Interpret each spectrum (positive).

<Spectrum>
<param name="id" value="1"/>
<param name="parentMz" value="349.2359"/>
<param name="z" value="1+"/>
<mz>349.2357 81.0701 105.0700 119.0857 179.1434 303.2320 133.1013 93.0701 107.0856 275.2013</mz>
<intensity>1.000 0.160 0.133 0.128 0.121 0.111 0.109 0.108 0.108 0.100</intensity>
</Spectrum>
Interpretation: Unassigned. RT = 12.5 min

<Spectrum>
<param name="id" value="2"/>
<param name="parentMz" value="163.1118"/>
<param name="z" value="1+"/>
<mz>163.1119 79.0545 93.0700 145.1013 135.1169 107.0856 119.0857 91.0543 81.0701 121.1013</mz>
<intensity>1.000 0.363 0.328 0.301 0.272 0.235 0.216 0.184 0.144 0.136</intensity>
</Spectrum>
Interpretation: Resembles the [M+H-H2O]+ spectrum of 3-(2-methylpropyl)-3a,4,5,6-tetrahydro-2-benzofuran-1(3h)-one (CC(C)CC1OC(=O)C2=CCCCC21, m/z 177.1274); the precursor differs by -CH2. That gives C11H15O+. The link is tentative. RT = 12.5 min.
Annotated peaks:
  m/z 163.1119 C11H15O+ (precursor)
  m/z 145.1013 C11H13+ loss of H2O
  m/z 135.1169 C10H15+ loss of CO
  m/z 121.1013 C9H13+ loss of C2H2O
  m/z 119.0857 C9H11+ loss of C2H4O
  m/z 107.0856 C8H11+ loss of C3H4O
  m/z 93.0700 C7H9+ loss of C4H6O
  m/z 91.0543 C7H7+ loss of C4H8O
  m/z 81.0701 C6H9+ loss of C5H6O
  m/z 79.0545 C6H7+ loss of C5H8O

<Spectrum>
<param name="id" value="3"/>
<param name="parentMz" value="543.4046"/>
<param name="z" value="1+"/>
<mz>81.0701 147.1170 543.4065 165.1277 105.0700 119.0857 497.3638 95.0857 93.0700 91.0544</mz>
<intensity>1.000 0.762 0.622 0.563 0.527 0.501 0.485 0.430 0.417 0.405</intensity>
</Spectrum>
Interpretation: The ion is C34H55O5+. RT = 12.5 min.
Annotated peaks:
  m/z 543.4065 C34H55O5+ (precursor)
  m/z 497.3638 C32H49O4+ loss of C2H6O
  m/z 165.1277 C11H17O+
  m/z 147.1170 C11H15+
  m/z 119.0857 C9H11+
  m/z 105.0700 C8H9+
  m/z 95.0857 C7H11+
  m/z 93.0700 C7H9+
  m/z 91.0544 C7H7+
  m/z 81.0701 C6H9+

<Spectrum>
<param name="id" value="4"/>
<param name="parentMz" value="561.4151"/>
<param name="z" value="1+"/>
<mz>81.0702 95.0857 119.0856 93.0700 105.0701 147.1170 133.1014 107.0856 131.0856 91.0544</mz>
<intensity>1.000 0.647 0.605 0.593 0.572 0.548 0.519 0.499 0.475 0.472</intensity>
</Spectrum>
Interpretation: Ion formula probably C34H57O6+. RT = 12.5 min.
Annotated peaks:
  m/z 147.1170 C11H15+
  m/z 133.1014 C10H13+
  m/z 131.0856 C10H11+
  m/z 119.0856 C9H11+
  m/z 107.0856 C8H11+
  m/z 105.0701 C8H9+
  m/z 95.0857 C7H11+
  m/z 93.0700 C7H9+
  m/z 91.0544 C7H7+
  m/z 81.0702 C6H9+

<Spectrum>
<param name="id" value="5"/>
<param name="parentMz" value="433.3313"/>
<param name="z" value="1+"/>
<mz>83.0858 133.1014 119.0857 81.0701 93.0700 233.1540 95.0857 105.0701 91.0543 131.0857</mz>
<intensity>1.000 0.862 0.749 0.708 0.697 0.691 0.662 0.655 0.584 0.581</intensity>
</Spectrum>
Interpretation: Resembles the [M+H-H2O]+ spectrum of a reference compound (CCOC(=O)CCC(C)C1CCC2C3CCC4CC(O)CCC4(C)C3CC(O)C12C, m/z 403.3207); the precursor differs by +CH2O. That gives C27H45O4+. The link is tentative. RT = 12.6 min.
Annotated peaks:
  m/z 133.1014 C10H13+
  m/z 131.0857 C10H11+
  m/z 119.0857 C9H11+
  m/z 105.0701 C8H9+
  m/z 95.0857 C7H11+
  m/z 93.0700 C7H9+
  m/z 91.0543 C7H7+
  m/z 83.0858 C6H11+
  m/z 81.0701 C6H9+

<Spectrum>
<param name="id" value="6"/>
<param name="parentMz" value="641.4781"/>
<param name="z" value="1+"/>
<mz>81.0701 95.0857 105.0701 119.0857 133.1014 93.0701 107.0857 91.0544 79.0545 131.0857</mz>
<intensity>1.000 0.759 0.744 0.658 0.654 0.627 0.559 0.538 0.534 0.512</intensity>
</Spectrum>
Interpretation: The ion is C40H65O6+. RT = 12.6 min.
Annotated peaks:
  m/z 133.1014 C10H13+
  m/z 131.0857 C10H11+
  m/z 119.0857 C9H11+
  m/z 107.0857 C8H11+
  m/z 105.0701 C8H9+
  m/z 95.0857 C7H11+
  m/z 93.0701 C7H9+
  m/z 91.0544 C7H7+
  m/z 81.0701 C6H9+
  m/z 79.0545 C6H7+

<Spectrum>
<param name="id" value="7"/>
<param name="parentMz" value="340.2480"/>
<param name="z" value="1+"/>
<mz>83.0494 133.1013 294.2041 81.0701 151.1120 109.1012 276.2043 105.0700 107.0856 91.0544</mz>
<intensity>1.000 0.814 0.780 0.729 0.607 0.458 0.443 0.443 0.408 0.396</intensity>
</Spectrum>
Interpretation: The ion is C19H34NO4+. RT = 12.7 min.
Annotated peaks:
  m/z 151.1120 C10H15O+ loss of C9H19NO3
  m/z 133.1013 C10H13+
  m/z 109.1012 C8H13+
  m/z 107.0856 C8H11+
  m/z 105.0700 C8H9+
  m/z 91.0544 C7H7+
  m/z 83.0494 C5H7O+
  m/z 81.0701 C6H9+

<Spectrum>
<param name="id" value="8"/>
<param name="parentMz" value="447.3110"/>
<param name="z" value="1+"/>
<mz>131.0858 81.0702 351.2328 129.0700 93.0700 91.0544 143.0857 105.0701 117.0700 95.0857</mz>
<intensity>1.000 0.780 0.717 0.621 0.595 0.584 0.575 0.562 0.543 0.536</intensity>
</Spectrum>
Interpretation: The ion is C27H43O5+. RT = 12.8 min.
Annotated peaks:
  m/z 351.2328 C24H31O2+ loss of C3H12O3
  m/z 143.0857 C11H11+
  m/z 131.0858 C10H11+
  m/z 129.0700 C10H9+
  m/z 117.0700 C9H9+
  m/z 105.0701 C8H9+
  m/z 95.0857 C7H11+
  m/z 93.0700 C7H9+
  m/z 91.0544 C7H7+
  m/z 81.0702 C6H9+

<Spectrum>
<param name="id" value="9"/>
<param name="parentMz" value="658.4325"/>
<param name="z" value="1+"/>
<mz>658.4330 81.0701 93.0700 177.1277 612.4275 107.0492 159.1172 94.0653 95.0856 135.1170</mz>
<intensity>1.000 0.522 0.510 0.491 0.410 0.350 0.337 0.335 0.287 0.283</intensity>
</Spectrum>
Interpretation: Ion C38H60NO8+; neutral C38H59NO8, RDBE 10; structure open. RT = 12.8 min.
Annotated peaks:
  m/z 658.4330 C38H60NO8+ (precursor)
  m/z 612.4275 C37H58NO6+ loss of CH2O2
  m/z 177.1277 C12H17O+
  m/z 159.1172 C12H15+
  m/z 135.1170 C10H15+
  m/z 107.0492 C7H7O+
  m/z 95.0856 C7H11+
  m/z 94.0653 C6H8N+
  m/z 93.0700 C7H9+
  m/z 81.0701 C6H9+

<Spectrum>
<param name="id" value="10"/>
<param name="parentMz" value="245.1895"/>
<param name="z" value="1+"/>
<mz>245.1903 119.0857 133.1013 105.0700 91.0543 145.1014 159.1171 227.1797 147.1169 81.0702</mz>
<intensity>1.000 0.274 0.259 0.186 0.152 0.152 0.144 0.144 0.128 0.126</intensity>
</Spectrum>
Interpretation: Level 3: related to the [M+H-H2O]+ ion of FA 18:4+1O, CCC=CCC1C(=O)C=CC1CCCCCCCC(=O)O, with -CH2O (-30.0106 Da). That gives C17H25O+. The formula is firmer than the structure. RT = 12.8 min.
Annotated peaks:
  m/z 245.1903 C17H25O+ (precursor)
  m/z 227.1797 C17H23+ loss of H2O
  m/z 159.1171 C12H15+ loss of C5H10O
  m/z 147.1169 C11H15+ loss of C6H10O
  m/z 145.1014 C11H13+ loss of C6H12O
  m/z 133.1013 C10H13+ loss of C7H12O
  m/z 119.0857 C9H11+ loss of C8H14O
  m/z 105.0700 C8H9+ loss of C9H16O
  m/z 91.0543 C7H7+ loss of C10H18O
  m/z 81.0702 C6H9+ loss of C11H16O

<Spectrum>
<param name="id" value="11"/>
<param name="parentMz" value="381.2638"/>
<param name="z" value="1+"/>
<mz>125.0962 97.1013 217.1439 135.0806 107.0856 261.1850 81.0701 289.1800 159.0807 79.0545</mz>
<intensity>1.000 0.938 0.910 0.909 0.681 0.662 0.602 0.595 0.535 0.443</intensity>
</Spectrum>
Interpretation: The ion is C22H37O5+. RT = 12.9 min.
Annotated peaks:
  m/z 261.1850 C17H25O2+ loss of C5H12O3
  m/z 217.1439 C11H21O4+ loss of C11H16O
  m/z 159.0807 C11H11O+
  m/z 135.0806 C9H11O+
  m/z 125.0962 C8H13O+
  m/z 107.0856 C8H11+
  m/z 97.1013 C7H13+
  m/z 81.0701 C6H9+
  m/z 79.0545 C6H7+

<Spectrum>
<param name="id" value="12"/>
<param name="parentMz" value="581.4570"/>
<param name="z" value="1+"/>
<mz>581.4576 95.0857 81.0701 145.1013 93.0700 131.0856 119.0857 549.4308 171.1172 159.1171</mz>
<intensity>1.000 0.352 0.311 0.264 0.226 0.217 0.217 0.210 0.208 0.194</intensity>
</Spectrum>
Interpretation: The ion is C38H61O4+. RT = 12.9 min.
Annotated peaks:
  m/z 581.4576 C38H61O4+ (precursor)
  m/z 549.4308 C37H57O3+ loss of CH4O
  m/z 171.1172 C13H15+
  m/z 159.1171 C12H15+
  m/z 145.1013 C11H13+
  m/z 131.0856 C10H11+
  m/z 119.0857 C9H11+
  m/z 95.0857 C7H11+
  m/z 93.0700 C7H9+
  m/z 81.0701 C6H9+

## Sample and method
Study organism: Solanum lycopersicum
Mass spectrometer: Q Exactive
This injection: extract: methanol-water (1:1); method: Scherzo column, positive ESI, Q Exactive; material: soil
Title: Tomato Endophyte Positive Mode
